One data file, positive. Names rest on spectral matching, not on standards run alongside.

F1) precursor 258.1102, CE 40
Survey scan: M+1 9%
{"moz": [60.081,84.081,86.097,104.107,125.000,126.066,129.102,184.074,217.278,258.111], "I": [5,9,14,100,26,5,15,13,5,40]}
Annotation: [M+H]+ of C8H20NO6P. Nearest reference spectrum Glycero-3-phosphocholine, O=P([O-])(OCC[N+](C)(C)C)OCC(O)CO; the fit is partial, so an isomer is as likely. Compound class: Lipids and lipid-like molecules / Glycerophospholipids. Observed at 2.2 min.
Peak formulas, by exact mass: m/z 60.081 C3H10N+ (loss of C5H11O6P) | m/z 86.097 C5H12N+ (loss of C3H9O6P) | m/z 104.107 C5H14NO+ (loss of C3H7O5P) | m/z 125.000 C2H6O4P+ (loss of C6H15NO2) | m/z 184.074 C5H15NO4P+ (loss of C3H6O2) | m/z 258.111 C8H21NO6P+ (precursor)

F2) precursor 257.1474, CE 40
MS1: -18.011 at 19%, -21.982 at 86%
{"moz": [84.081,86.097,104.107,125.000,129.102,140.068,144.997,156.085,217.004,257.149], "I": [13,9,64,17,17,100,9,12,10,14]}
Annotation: Composition C10H22N2NaO4+; not identified further. Estimated probability 0.93. Observed at 2.3 min.
Peak formulas, by exact mass: m/z 84.081 C5H10N+ (loss of C5H12NNaO4) | m/z 86.097 C5H12N+ (loss of C5H10NNaO4) | m/z 104.107 C5H14NO+ (loss of C5H8NNaO3) | m/z 129.102 C6H13N2O+ (loss of C4H9NaO3) | m/z 140.068 C5H11NNaO2+ (loss of C5H11NO2) | m/z 257.149 C10H22N2NaO4+ (precursor)

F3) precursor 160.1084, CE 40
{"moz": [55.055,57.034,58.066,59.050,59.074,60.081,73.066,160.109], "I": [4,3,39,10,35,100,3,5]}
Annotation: Composition C6H14N3O2+; not identified further. Estimated probability 0.99. Observed at 2.3 min.
Peak formulas, by exact mass: m/z 58.066 C3H8N+ (loss of C3H6N2O2) | m/z 59.050 C3H7O+ (loss of C3H7N3O) | m/z 60.081 C3H10N+ (loss of C3H4N2O2) | m/z 160.109 C6H14N3O2+ (precursor)

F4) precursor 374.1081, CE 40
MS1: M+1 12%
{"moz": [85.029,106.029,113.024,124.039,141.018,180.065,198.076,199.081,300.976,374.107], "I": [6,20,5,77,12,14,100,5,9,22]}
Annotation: Composition C15H20NO10+; not identified further. Class: Organooxygen compounds. Estimated probability 1.00. Observed at 2.3 min.
Peak formulas, by exact mass: m/z 85.029 C4H5O2+ | m/z 106.029 C6H4NO+ | m/z 113.024 C5H5O3+ | m/z 124.039 C6H6NO2+ | m/z 141.018 C6H5O4+ | m/z 180.065 C9H10NO3+ (loss of C6H10O7) | m/z 198.076 C9H12NO4+ (loss of C6H8O6) | m/z 374.107 C15H20NO10+ (precursor)

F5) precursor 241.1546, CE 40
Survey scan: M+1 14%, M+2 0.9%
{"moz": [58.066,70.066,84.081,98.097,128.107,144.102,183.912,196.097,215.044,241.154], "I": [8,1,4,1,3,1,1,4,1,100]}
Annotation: Composition C12H21N2O3+; not identified further. Class: Carboxylic acids and derivatives. Estimated probability 1.00. Observed at 2.3 min.
Peak formulas, by exact mass: m/z 58.066 C3H8N+ (loss of C9H13NO3) | m/z 70.066 C4H8N+ (loss of C8H13NO3) | m/z 84.081 C5H10N+ (loss of C7H11NO3) | m/z 98.097 C6H12N+ (loss of C6H9NO3) | m/z 128.107 C7H14NO+ (loss of C5H7NO2) | m/z 144.102 C7H14NO2+ (loss of C5H7NO) | m/z 196.097 C10H14NO3+ (loss of C2H7N) | m/z 241.154 C12H21N2O3+ (precursor)
Chance of each structure: 30% N,N-dimethyl-prolyl-proline, C[N+]1(C)CCCC1C(=O)N1CCCC1C(=O)O as [M]+ | 3% CN(C)CCC=CC(=O)N1CCCC1C(=O)O as [M+H]+ (in silico) | 67% other

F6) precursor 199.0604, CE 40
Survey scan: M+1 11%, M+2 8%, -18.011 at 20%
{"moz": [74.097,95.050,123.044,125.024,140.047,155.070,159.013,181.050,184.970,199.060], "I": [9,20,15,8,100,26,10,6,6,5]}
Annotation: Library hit: Syringic acid; C9H10O5; [M+H]+; COc1cc(C(=O)O)cc(OC)c1O. Stereochemistry is not determined. Class: Benzenoids > Benzene and substituted derivatives. Observed at 2.3 min.
Peak formulas, by exact mass: m/z 95.050 C6H7O+ (loss of C3H4O4) | m/z 123.044 C7H7O2+ (loss of C2H4O3) | m/z 125.024 C6H5O3+ (loss of C3H6O2) | m/z 140.047 C7H8O3+• | m/z 155.070 C8H11O3+ (loss of CO2) | m/z 181.050 C9H9O4+ (loss of H2O) | m/z 199.060 C9H11O5+ (precursor)

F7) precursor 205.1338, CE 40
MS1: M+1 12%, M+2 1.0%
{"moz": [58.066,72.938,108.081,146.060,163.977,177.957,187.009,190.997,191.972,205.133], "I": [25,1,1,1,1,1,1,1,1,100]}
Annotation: Likely formula C12H16N2O ([M+H]+, ion C12H17N2O+). Estimated probability 0.93. Observed at 2.3 min.
Peak formulas, by exact mass: m/z 58.066 C3H8N+ (loss of C9H9NO) | m/z 108.081 C7H10N+ (loss of C5H7NO) | m/z 205.133 C12H17N2O+ (precursor)
Chance of each structure for C12H16N2O [M+H]+: 49% N-Methylcytisine, CN1CC2CC(C1)c1cccc(=O)n1C2 | 51% other

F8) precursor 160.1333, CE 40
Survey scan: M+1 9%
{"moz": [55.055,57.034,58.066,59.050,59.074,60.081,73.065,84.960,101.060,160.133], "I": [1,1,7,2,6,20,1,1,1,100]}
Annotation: Composition C8H18NO2+; not identified further. Estimated probability 1.00. Observed at 2.3 min.
Peak formulas, by exact mass: m/z 58.066 C3H8N+ (loss of C5H10O2) | m/z 59.050 C3H7O+ (loss of C5H11NO) | m/z 60.081 C3H10N+ (loss of C5H8O2) | m/z 160.133 C8H18NO2+ (precursor)

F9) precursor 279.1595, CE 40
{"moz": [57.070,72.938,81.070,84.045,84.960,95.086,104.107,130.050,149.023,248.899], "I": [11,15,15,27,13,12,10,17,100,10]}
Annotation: Composition C16H23O4+; not identified further. Class: Benzene and substituted derivatives. Estimated probability 0.94. Observed at 2.4 min.
Peak formulas, by exact mass: m/z 57.070 C4H9+ | m/z 81.070 C6H9+ (loss of C10H14O4) | m/z 95.086 C7H11+ (loss of C9H12O4) | m/z 149.023 C8H5O3+ (loss of C8H18O)
Chance of each structure for C16H22O4 [M+H]+: 26% Dibutyl phthalate, CCCCOC(=O)c1ccccc1C(=O)OCCCC | 8% Diisobutyl phthalate, CC(C)COC(=O)c1ccccc1C(=O)OCC(C)C | 5% 2-Methyl butyl propyl phthalate, CCCOC(=O)c1ccccc1C(=O)OCC(C)CC | 5% Octyl hydrogen phthalate, CCCCCCCCOC(=O)c1ccccc1C(=O)O | 56% other

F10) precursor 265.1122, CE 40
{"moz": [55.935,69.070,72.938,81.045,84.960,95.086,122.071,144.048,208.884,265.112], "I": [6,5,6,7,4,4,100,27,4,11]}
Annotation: Composition C12H17N4OS+; not identified further. Class: Diazines. Estimated probability 1.00. Observed at 2.4 min.
Peak formulas, by exact mass: m/z 69.070 C5H9+ (loss of C7H8N4OS) | m/z 81.045 C4H5N2+ (loss of C8H12N2OS) | m/z 95.086 C7H11+ (loss of C5H6N4OS) | m/z 122.071 C6H8N3+ (loss of C6H9NOS) | m/z 144.048 C6H10NOS+ (loss of C6H7N3) | m/z 265.112 C12H17N4OS+ (precursor)

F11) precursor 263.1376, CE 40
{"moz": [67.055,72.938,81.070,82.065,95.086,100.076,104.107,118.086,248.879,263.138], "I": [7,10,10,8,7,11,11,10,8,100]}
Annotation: Composition C12H20N2NaO3+; not identified further. Class: Carboxylic acids and derivatives. This ion alone may not settle the call. Estimated probability 0.94. Observed at 2.5 min.
Peak formulas, by exact mass: m/z 67.055 C5H7+ (loss of C7H13N2NaO3) | m/z 81.070 C6H9+ (loss of C6H11N2NaO3) | m/z 82.065 C5H8N+ (loss of C7H12NNaO3) | m/z 95.086 C7H11+ (loss of C5H9N2NaO3) | m/z 100.076 C5H10NO+ (loss of C7H10NNaO2) | m/z 104.107 C5H14NO+ (loss of C7H6NNaO2) | m/z 118.086 C5H12NO2+ (loss of C7H8NNaO) | m/z 263.138 C12H20N2NaO3+ (precursor)

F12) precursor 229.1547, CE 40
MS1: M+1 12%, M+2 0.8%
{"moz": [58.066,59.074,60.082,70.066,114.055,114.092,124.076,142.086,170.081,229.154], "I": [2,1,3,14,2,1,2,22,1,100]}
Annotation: Composition C11H21N2O3+; not identified further. Class: Carboxylic acids and derivatives. Estimated probability 0.99. Observed at 2.5 min.
Peak formulas, by exact mass: m/z 58.066 C3H8N+ (loss of C8H13NO3) | m/z 60.082 C3H10N+ (loss of C8H11NO3) | m/z 70.066 C4H8N+ (loss of C7H13NO3) | m/z 114.055 C5H8NO2+ (loss of C6H13NO) | m/z 114.092 C6H12NO+ (loss of C5H9NO2) | m/z 124.076 C7H10NO+ (loss of C4H11NO2) | m/z 142.086 C7H12NO2+ (loss of C4H9NO) | m/z 170.081 C8H12NO3+ (loss of C3H9N) | m/z 229.154 C11H21N2O3+ (precursor)

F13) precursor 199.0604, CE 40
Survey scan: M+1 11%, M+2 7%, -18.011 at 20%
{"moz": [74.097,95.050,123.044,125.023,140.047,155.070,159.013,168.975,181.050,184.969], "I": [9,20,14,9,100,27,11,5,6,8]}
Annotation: Formula C9H10O5, ion [M+H]+. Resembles Syringic acid (COc1cc(C(=O)O)cc(OC)c1O) but not peak for peak; possibly an isomer. Belongs to Benzene and substituted derivatives. Observed at 2.5 min.
Peak formulas, by exact mass: m/z 95.050 C6H7O+ (loss of C3H4O4) | m/z 123.044 C7H7O2+ (loss of C2H4O3) | m/z 125.023 C6H5O3+ (loss of C3H6O2) | m/z 140.047 C7H8O3+• | m/z 155.070 C8H11O3+ (loss of CO2) | m/z 181.050 C9H9O4+ (loss of H2O)

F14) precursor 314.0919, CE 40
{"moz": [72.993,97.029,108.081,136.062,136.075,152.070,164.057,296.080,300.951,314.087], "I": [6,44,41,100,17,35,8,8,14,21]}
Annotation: Best ion formula, uncertain: C11H16N5O4S+. Estimated probability 0.54. Observed at 2.5 min.
Peak formulas, by exact mass: m/z 97.029 C5H5O2+ | m/z 108.081 C7H10N+ | m/z 152.070 C8H10NO2+ (loss of C3H6N4O2S) | m/z 164.057 C6H6N5O+ (loss of C5H10O3S)
Chance of each structure for C11H15N5O4S [M+H]+: 24% 5'-Deoxy-5'-(methylsulfinyl)adenosine, C[S+]([O-])CC1OC(n2cnc3c(N)ncnc32)C(O)C1O | 76% other

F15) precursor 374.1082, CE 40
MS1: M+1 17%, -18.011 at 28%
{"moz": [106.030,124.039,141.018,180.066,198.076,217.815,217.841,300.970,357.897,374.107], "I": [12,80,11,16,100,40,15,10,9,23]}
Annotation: Likely formula C15H19NO10 ([M+H]+, ion C15H20NO10+). Class: Organooxygen compounds. Estimated probability 0.93. Observed at 2.5 min.
Peak formulas, by exact mass: m/z 106.030 C6H4NO+ | m/z 124.039 C6H6NO2+ | m/z 141.018 C6H5O4+ | m/z 180.066 C9H10NO3+ (loss of C6H10O7) | m/z 198.076 C9H12NO4+ (loss of C6H8O6) | m/z 374.107 C15H20NO10+ (precursor)
Chance of each structure for C15H19NO10 [M+H]+: 15% O=C(OCC(O)COC1OC(C(=O)O)C(O)C(O)C1O)c1cccnc1 (in silico) | 6% O=C(OCC(CO)OC1OC(C(=O)O)C(O)C(O)C1O)c1cccnc1 (in silico) | 79% other

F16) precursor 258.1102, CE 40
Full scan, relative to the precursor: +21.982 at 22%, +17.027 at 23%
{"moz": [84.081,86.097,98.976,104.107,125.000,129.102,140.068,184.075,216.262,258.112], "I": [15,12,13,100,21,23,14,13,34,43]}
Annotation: Composition C8H21NO6P+; not identified further. Class: Glycerophospholipids. Estimated probability 0.95. Observed at 2.6 min.
Peak formulas, by exact mass: m/z 84.081 C5H10N+ (loss of C3H11O6P) | m/z 86.097 C5H12N+ (loss of C3H9O6P) | m/z 104.107 C5H14NO+ (loss of C3H7O5P) | m/z 125.000 C2H6O4P+ (loss of C6H15NO2) | m/z 184.075 C5H15NO4P+ (loss of C3H6O2) | m/z 258.112 C8H21NO6P+ (precursor)

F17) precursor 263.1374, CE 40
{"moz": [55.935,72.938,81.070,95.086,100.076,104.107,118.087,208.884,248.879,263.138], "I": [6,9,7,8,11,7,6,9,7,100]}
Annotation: Composition C12H20N2NaO3+; not identified further. Class: Carboxylic acids and derivatives. This ion alone may not settle the call. Estimated probability 0.97. Observed at 2.6 min.
Peak formulas, by exact mass: m/z 81.070 C6H9+ (loss of C6H11N2NaO3) | m/z 95.086 C7H11+ (loss of C5H9N2NaO3) | m/z 100.076 C5H10NO+ (loss of C7H10NNaO2) | m/z 104.107 C5H14NO+ (loss of C7H6NNaO2) | m/z 118.087 C5H12NO2+ (loss of C7H8NNaO) | m/z 263.138 C12H20N2NaO3+ (precursor)

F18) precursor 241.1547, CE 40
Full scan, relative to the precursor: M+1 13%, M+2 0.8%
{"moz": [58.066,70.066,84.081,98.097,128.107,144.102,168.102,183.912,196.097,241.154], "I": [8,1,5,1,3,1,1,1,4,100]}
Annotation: Composition C12H21N2O3+; not identified further. Class: Carboxylic acids and derivatives. Estimated probability 1.00. Observed at 2.7 min.
Peak formulas, by exact mass: m/z 58.066 C3H8N+ (loss of C9H13NO3) | m/z 70.066 C4H8N+ (loss of C8H13NO3) | m/z 84.081 C5H10N+ (loss of C7H11NO3) | m/z 98.097 C6H12N+ (loss of C6H9NO3) | m/z 128.107 C7H14NO+ (loss of C5H7NO2) | m/z 144.102 C7H14NO2+ (loss of C5H7NO) | m/z 168.102 C9H14NO2+ (loss of C3H7NO) | m/z 196.097 C10H14NO3+ (loss of C2H7N) | m/z 241.154 C12H21N2O3+ (precursor)
Chance of each structure: 30% N,N-dimethyl-prolyl-proline, C[N+]1(C)CCCC1C(=O)N1CCCC1C(=O)O as [M]+ | 3% CN(C)CCC=CC(=O)N1CCCC1C(=O)O as [M+H]+ (in silico) | 67% other

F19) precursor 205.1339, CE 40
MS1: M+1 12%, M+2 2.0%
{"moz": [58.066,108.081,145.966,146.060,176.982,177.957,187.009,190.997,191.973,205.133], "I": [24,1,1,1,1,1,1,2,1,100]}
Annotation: Likely formula C12H16N2O ([M+H]+, ion C12H17N2O+). Estimated probability 0.93. Observed at 2.7 min.
Peak formulas, by exact mass: m/z 58.066 C3H8N+ (loss of C9H9NO) | m/z 205.133 C12H17N2O+ (precursor)
Chance of each structure for C12H16N2O [M+H]+: 49% N-Methylcytisine, CN1CC2CC(C1)c1cccc(=O)n1C2 | 51% other

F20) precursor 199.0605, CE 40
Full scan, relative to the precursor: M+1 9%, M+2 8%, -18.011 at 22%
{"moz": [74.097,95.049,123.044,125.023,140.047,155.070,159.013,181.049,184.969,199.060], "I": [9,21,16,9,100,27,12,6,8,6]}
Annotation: Syringic acid, C9H10O5, [M+H]+, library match (level 2). SMILES COc1cc(C(=O)O)cc(OC)c1O. (Benzenoids > Benzene and substituted derivatives). Observed at 2.7 min.
Peak formulas, by exact mass: m/z 95.049 C6H7O+ (loss of C3H4O4) | m/z 123.044 C7H7O2+ (loss of C2H4O3) | m/z 125.023 C6H5O3+ (loss of C3H6O2) | m/z 140.047 C7H8O3+• | m/z 155.070 C8H11O3+ (loss of CO2) | m/z 181.049 C9H9O4+ (loss of H2O) | m/z 199.060 C9H11O5+ (precursor)

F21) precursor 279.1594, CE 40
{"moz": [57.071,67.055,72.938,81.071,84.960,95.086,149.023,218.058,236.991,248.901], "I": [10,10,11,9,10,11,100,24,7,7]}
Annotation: Composition C16H23O4+; not identified further. Class: Benzene and substituted derivatives. Estimated probability 0.99. Observed at 2.7 min.
Peak formulas, by exact mass: m/z 57.071 C4H9+ | m/z 67.055 C5H7+ | m/z 81.071 C6H9+ (loss of C10H14O4) | m/z 95.086 C7H11+ (loss of C9H12O4) | m/z 149.023 C8H5O3+ (loss of C8H18O)
Chance of each structure for C16H22O4 [M+H]+: 35% Dibutyl phthalate, CCCCOC(=O)c1ccccc1C(=O)OCCCC | 7% Diisobutyl phthalate, CC(C)COC(=O)c1ccccc1C(=O)OCC(C)C | 4% MEHP, CCCCC(CC)COC(=O)c1ccccc1C(=O)O | 54% other

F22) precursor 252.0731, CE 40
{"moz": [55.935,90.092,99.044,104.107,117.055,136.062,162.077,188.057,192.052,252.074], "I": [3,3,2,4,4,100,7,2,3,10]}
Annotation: Likely formula C9H9N5O4 ([M+H]+, ion C9H10N5O4+). Estimated probability 0.98. Observed at 2.7 min.
Peak formulas, by exact mass: m/z 162.077 C7H8N5+ (loss of C2H2O4) | m/z 252.074 C9H10N5O4+ (precursor)
Chance of each structure for C9H9N5O4 [M+H]+: 43% 2-(6-aminopurin-9-yl)butanedioic acid, Nc1ncnc2c1ncn2C(CC(=O)O)C(=O)O | 33% 2-(9H-purin-6-ylamino)butanedioic acid, O=C(O)CC(Nc1ncnc2[nH]cnc12)C(=O)O | 24% other

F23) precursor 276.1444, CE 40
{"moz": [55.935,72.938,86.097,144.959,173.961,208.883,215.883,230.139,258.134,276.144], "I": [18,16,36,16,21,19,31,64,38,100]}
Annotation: Composition C12H22NO6+; not identified further. Class: Carboxylic acids and derivatives. Estimated probability 0.97. Observed at 2.7 min.
Peak formulas, by exact mass: m/z 86.097 C5H12N+ (loss of C7H10O6) | m/z 230.139 C11H20NO4+ (loss of CH2O2) | m/z 258.134 C12H20NO5+ (loss of H2O) | m/z 276.144 C12H22NO6+ (precursor)

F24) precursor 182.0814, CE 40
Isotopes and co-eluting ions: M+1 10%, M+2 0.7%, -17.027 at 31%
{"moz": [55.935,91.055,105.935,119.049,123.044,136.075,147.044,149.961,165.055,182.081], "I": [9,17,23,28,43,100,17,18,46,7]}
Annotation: Composition C9H12NO3+; not identified further. Class: Carboxylic acids and derivatives. Estimated probability 1.00. Observed at 2.7 min.
Peak formulas, by exact mass: m/z 91.055 C7H7+ (loss of C2H5NO3) | m/z 119.049 C8H7O+ (loss of CH5NO2) | m/z 123.044 C7H7O2+ (loss of C2H5NO) | m/z 136.075 C8H10NO+ (loss of CH2O2) | m/z 147.044 C9H7O2+ (loss of H2O + NH3) | m/z 165.055 C9H9O3+ (loss of NH3) | m/z 182.081 C9H12NO3+ (precursor)

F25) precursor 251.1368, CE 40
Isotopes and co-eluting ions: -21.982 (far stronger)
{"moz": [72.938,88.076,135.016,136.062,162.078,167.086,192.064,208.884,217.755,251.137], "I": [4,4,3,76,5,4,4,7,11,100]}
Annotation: Composition C11H20N2NaO3+; not identified further. This ion alone may not settle the call. Estimated probability 0.96. Observed at 2.7 min.
Peak formulas, by exact mass: m/z 88.076 C4H10NO+ (loss of C7H10NNaO2) | m/z 135.016 C4H4N2NaO2+ (loss of C7H16O) | m/z 192.064 C8H11NNaO3+ (loss of C3H9N) | m/z 251.137 C11H20N2NaO3+ (precursor)

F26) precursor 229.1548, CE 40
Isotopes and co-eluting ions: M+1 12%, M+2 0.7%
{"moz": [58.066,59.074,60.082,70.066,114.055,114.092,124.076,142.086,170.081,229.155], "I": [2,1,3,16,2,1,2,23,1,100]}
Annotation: Composition C11H21N2O3+; not identified further. Class: Carboxylic acids and derivatives. Estimated probability 0.99. Observed at 2.8 min.
Peak formulas, by exact mass: m/z 58.066 C3H8N+ (loss of C8H13NO3) | m/z 60.082 C3H10N+ (loss of C8H11NO3) | m/z 70.066 C4H8N+ (loss of C7H13NO3) | m/z 114.055 C5H8NO2+ (loss of C6H13NO) | m/z 114.092 C6H12NO+ (loss of C5H9NO2) | m/z 124.076 C7H10NO+ (loss of C4H11NO2) | m/z 142.086 C7H12NO2+ (loss of C4H9NO) | m/z 170.081 C8H12NO3+ (loss of C3H9N) | m/z 229.155 C11H21N2O3+ (precursor)

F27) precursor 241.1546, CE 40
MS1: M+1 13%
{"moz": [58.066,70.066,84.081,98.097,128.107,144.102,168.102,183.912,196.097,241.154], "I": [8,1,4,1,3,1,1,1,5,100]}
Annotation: Composition C12H21N2O3+; not identified further. Class: Carboxylic acids and derivatives. Estimated probability 1.00. Observed at 2.8 min.
Peak formulas, by exact mass: m/z 58.066 C3H8N+ (loss of C9H13NO3) | m/z 70.066 C4H8N+ (loss of C8H13NO3) | m/z 84.081 C5H10N+ (loss of C7H11NO3) | m/z 98.097 C6H12N+ (loss of C6H9NO3) | m/z 128.107 C7H14NO+ (loss of C5H7NO2) | m/z 144.102 C7H14NO2+ (loss of C5H7NO) | m/z 168.102 C9H14NO2+ (loss of C3H7NO) | m/z 196.097 C10H14NO3+ (loss of C2H7N) | m/z 241.154 C12H21N2O3+ (precursor)

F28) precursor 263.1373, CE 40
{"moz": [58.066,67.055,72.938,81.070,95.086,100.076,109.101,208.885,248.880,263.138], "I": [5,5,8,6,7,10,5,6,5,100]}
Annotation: Composition C12H20N2NaO3+; not identified further. Class: Carboxylic acids and derivatives. This ion alone may not settle the call. Estimated probability 0.98. Observed at 2.8 min.
Peak formulas, by exact mass: m/z 58.066 C3H8N+ | m/z 67.055 C5H7+ (loss of C7H13N2NaO3) | m/z 81.070 C6H9+ (loss of C6H11N2NaO3) | m/z 95.086 C7H11+ (loss of C5H9N2NaO3) | m/z 100.076 C5H10NO+ (loss of C7H10NNaO2) | m/z 109.101 C8H13+ (loss of C4H7N2NaO3) | m/z 263.138 C12H20N2NaO3+ (precursor)

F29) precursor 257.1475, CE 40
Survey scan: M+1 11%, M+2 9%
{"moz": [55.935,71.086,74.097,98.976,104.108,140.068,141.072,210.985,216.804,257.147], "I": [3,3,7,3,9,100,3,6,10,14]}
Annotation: Composition C10H22N2NaO4+; not identified further. Estimated probability 0.97. Observed at 2.8 min.
Peak formulas, by exact mass: m/z 74.097 C4H12N+ (loss of C6H10NNaO4) | m/z 104.108 C5H14NO+ (loss of C5H8NNaO3) | m/z 140.068 C5H11NNaO2+ (loss of C5H11NO2) | m/z 257.147 C10H22N2NaO4+ (precursor)

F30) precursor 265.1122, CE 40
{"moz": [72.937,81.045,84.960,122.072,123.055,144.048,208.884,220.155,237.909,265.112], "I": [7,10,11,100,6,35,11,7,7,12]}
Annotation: Composition C12H17N4OS+; not identified further. Class: Diazines. Estimated probability 0.99. Observed at 2.8 min.
Peak formulas, by exact mass: m/z 81.045 C4H5N2+ (loss of C8H12N2OS) | m/z 122.072 C6H8N3+ (loss of C6H9NOS) | m/z 123.055 C6H7N2O+ (loss of C6H10N2S) | m/z 144.048 C6H10NOS+ (loss of C6H7N3) | m/z 265.112 C12H17N4OS+ (precursor)

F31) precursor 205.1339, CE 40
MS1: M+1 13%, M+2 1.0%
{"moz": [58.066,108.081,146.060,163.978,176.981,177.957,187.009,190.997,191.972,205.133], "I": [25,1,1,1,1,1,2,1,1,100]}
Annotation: Likely formula C12H16N2O ([M+H]+, ion C12H17N2O+). Estimated probability 0.93. Observed at 2.8 min.
Peak formulas, by exact mass: m/z 58.066 C3H8N+ (loss of C9H9NO) | m/z 205.133 C12H17N2O+ (precursor)
Chance of each structure for C12H16N2O [M+H]+: 49% N-Methylcytisine, CN1CC2CC(C1)c1cccc(=O)n1C2 | 51% other

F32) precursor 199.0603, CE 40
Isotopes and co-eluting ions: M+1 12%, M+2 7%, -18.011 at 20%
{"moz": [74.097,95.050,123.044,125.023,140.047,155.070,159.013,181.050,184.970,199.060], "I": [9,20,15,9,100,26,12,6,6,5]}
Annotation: [M+H]+, C9H10O5, COc1cc(C(=O)O)cc(OC)c1O, Syringic acid [level 2] Isomers are not excluded. Compound class: Benzenoids / Benzene and substituted derivatives. Observed at 2.8 min.
Peak formulas, by exact mass: m/z 95.050 C6H7O+ (loss of C3H4O4) | m/z 123.044 C7H7O2+ (loss of C2H4O3) | m/z 125.023 C6H5O3+ (loss of C3H6O2) | m/z 140.047 C7H8O3+• | m/z 155.070 C8H11O3+ (loss of CO2) | m/z 181.050 C9H9O4+ (loss of H2O) | m/z 199.060 C9H11O5+ (precursor)

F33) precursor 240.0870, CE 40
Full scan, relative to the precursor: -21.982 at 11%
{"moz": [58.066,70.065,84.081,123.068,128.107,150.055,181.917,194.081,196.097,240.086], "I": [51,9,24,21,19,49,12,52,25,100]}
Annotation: Best ion formula, uncertain: C11H14NO5+. Estimated probability 0.84. Observed at 2.9 min.
Peak formulas, by exact mass: m/z 58.066 C3H8N+ (loss of C8H6O5) | m/z 70.065 C4H8N+ (loss of C7H6O5) | m/z 84.081 C5H10N+ (loss of C6H4O5) | m/z 123.068 C7H9NO+• | m/z 150.055 C8H8NO2+ (loss of C3H6O3) | m/z 194.081 C10H12NO3+ (loss of CH2O2) | m/z 196.097 C10H14NO3+ (loss of CO2) | m/z 240.086 C11H14NO5+ (precursor)

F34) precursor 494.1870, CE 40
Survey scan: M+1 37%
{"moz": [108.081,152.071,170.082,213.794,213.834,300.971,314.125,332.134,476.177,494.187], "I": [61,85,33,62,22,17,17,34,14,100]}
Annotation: Likely formula C20H31NO13 ([M+H]+, ion C20H32NO13+). Class: Pyridines and derivatives. Estimated probability 0.93. Observed at 2.9 min.
Peak formulas, by exact mass: m/z 108.081 C7H10N+ | m/z 152.071 C8H10NO2+ | m/z 170.082 C8H12NO3+ | m/z 314.125 C14H20NO7+ (loss of C6H12O6) | m/z 332.134 C14H22NO8+ (loss of C6H10O5) | m/z 476.177 C20H30NO12+ (loss of H2O) | m/z 494.187 C20H32NO13+ (precursor)
Chance of each structure for C20H31NO13 [M+H]+: 10% Cc1ncc(COC2OC(CO)C(OC3OC(CO)C(O)C(O)C3O)C(O)C2O)c(CO)c1O | 6% Cc1ncc(COC2(COC3(CO)OC(CO)C(O)C3O)OC(CO)C(O)C2O)c(CO)c1O | 5% Cc1ncc(CO)c(COC2OC(COC3OC(CO)C(O)C(O)C3O)C(O)C(O)C2O)c1O | 5% Cc1ncc(COC2OC(CO)C(O)C(O)C2O)c(COC2OC(CO)C(O)C(O)C2O)c1O (in silico) | 74% other

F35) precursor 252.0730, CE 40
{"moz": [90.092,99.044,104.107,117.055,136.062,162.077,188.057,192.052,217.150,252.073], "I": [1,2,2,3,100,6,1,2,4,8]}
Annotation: Likely formula C9H9N5O4 ([M+H]+, ion C9H10N5O4+). Estimated probability 0.99. Observed at 2.9 min.
Peak formulas, by exact mass: m/z 162.077 C7H8N5+ (loss of C2H2O4) | m/z 252.073 C9H10N5O4+ (precursor)
Chance of each structure for C9H9N5O4 [M+H]+: 43% 2-(6-aminopurin-9-yl)butanedioic acid, Nc1ncnc2c1ncn2C(CC(=O)O)C(=O)O | 33% 2-(9H-purin-6-ylamino)butanedioic acid, O=C(O)CC(Nc1ncnc2[nH]cnc12)C(=O)O | 24% other

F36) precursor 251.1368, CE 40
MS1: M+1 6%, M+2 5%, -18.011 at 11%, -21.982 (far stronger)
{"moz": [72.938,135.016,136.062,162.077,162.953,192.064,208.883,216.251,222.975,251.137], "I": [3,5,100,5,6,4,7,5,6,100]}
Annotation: Composition C11H20N2NaO3+; not identified further. This ion alone may not settle the call. Estimated probability 0.97. Observed at 2.9 min.
Peak formulas, by exact mass: m/z 135.016 C4H4N2NaO2+ (loss of C7H16O) | m/z 192.064 C8H11NNaO3+ (loss of C3H9N) | m/z 251.137 C11H20N2NaO3+ (precursor)

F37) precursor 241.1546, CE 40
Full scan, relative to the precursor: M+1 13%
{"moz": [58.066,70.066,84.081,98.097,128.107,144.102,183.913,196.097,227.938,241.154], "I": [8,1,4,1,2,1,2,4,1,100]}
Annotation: Composition C12H21N2O3+; not identified further. Class: Carboxylic acids and derivatives. Estimated probability 1.00. Observed at 3.0 min.
Peak formulas, by exact mass: m/z 58.066 C3H8N+ (loss of C9H13NO3) | m/z 70.066 C4H8N+ (loss of C8H13NO3) | m/z 84.081 C5H10N+ (loss of C7H11NO3) | m/z 98.097 C6H12N+ (loss of C6H9NO3) | m/z 128.107 C7H14NO+ (loss of C5H7NO2) | m/z 144.102 C7H14NO2+ (loss of C5H7NO) | m/z 196.097 C10H14NO3+ (loss of C2H7N) | m/z 241.154 C12H21N2O3+ (precursor)
Chance of each structure: 30% N,N-dimethyl-prolyl-proline, C[N+]1(C)CCCC1C(=O)N1CCCC1C(=O)O as [M]+ | 3% CN(C)CCC=CC(=O)N1CCCC1C(=O)O as [M+H]+ (in silico) | 67% other

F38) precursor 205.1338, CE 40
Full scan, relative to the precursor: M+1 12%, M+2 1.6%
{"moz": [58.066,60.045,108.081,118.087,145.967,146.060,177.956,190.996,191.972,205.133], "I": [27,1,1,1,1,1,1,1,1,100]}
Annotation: Likely formula C12H16N2O ([M+H]+, ion C12H17N2O+). Estimated probability 0.93. Observed at 3.0 min.
Peak formulas, by exact mass: m/z 58.066 C3H8N+ (loss of C9H9NO) | m/z 60.045 C2H6NO+ (loss of C10H11N) | m/z 205.133 C12H17N2O+ (precursor)
Chance of each structure for C12H16N2O [M+H]+: 49% N-Methylcytisine, CN1CC2CC(C1)c1cccc(=O)n1C2 | 51% other

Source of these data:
Source: Triticum aestivum
Instrument: Thermo Q Exactive HF-X Orbitrap
Run details: strain: Zhoumai 22; extract: 80% methanol; method: positive polarity, C18; material: grain; sample source: wheat grains; chromatography: Reversed phase; Thermo Hypersil GOLD C18 (100 x 2.1mm, 1.9um)
Dataset: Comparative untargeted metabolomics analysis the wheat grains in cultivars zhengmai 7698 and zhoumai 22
